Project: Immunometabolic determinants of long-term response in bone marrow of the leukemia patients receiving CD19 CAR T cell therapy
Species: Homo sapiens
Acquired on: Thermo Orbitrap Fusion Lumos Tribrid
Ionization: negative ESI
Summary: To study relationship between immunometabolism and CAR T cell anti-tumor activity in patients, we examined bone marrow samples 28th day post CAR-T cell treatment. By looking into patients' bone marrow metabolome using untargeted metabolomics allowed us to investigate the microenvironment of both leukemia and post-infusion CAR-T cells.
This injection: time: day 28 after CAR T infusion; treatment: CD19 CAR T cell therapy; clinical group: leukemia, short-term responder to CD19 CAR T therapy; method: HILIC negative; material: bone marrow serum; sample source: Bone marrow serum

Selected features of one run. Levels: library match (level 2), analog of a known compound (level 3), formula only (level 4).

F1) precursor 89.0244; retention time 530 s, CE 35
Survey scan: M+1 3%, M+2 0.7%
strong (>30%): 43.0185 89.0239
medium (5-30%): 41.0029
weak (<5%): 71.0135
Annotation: Composition C3H5O3-; not identified further.
Peak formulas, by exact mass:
89.0239 C3H5O3- (precursor)
43.0185 C2H3O- (CH2O2 lost)
41.0029 C2HO- (CH4O2 lost)

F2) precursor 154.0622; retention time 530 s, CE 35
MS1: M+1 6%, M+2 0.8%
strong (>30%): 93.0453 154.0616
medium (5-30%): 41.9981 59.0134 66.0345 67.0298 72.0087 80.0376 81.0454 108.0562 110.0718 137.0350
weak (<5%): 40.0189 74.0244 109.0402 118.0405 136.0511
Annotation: Level 2: histidine | C6H9N3O2 | [M-H]- | NC(Cc1cnc[nH]1)C(=O)O. (Organic acids and derivatives / Carboxylic acids and derivatives).
Peak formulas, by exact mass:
154.0616 C6H8N3O2- (precursor)
137.0350 C6H5N2O2- (NH3 lost)
136.0511 C6H6N3O- (H2O lost)
118.0405 C6H4N3- (2 H2O lost)
110.0718 C5H8N3- (CO2 lost)
109.0402 C5H5N2O- (CH3NO lost)
108.0562 C5H6N3- (CH2O2 lost)
93.0453 C5H5N2- (CH3NO2 lost)
81.0454 C4H5N2- (C2H3NO2 lost)
80.0376 C4H4N2-•
74.0244 C2H4NO2- glycinate
72.0087 C2H2NO2- (C4H6N2 lost)
67.0298 C3H3N2- (C3H5NO2 lost)
66.0345 C4H4N- (C2H4N2O2 lost)

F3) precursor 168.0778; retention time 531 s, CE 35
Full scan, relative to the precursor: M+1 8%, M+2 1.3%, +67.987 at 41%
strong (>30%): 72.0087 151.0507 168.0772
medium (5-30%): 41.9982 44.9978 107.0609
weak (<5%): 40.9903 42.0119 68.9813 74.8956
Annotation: Composition C7H10N3O2-; not identified further. Likely class: Carboxylic acids and derivatives.
Peak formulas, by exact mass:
168.0772 C7H10N3O2- (precursor)
151.0507 C7H7N2O2- (NH3 lost)
107.0609 C6H7N2- (CH3NO2 lost)
72.0087 C2H2NO2- (C5H8N2 lost)
44.9978 CHO2-
41.9982 CNO-

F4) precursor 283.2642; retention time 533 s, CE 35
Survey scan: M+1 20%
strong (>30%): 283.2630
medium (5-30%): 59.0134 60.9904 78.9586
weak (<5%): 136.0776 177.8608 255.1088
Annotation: C18H35O2-; most likely C18H36O2 as [M-H]-. No structure assigned.
Chance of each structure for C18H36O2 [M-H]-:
Palmityl acetate, CCCCCCCCCCCCCCCCOC(C)=O, p=0.32
not listed, p=0.68
Peak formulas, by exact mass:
283.2630 C18H35O2- (precursor)
59.0134 C2H3O2-

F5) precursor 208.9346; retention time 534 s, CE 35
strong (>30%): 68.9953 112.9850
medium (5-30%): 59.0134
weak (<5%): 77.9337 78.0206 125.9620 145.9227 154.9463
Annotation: No confident match or formula.
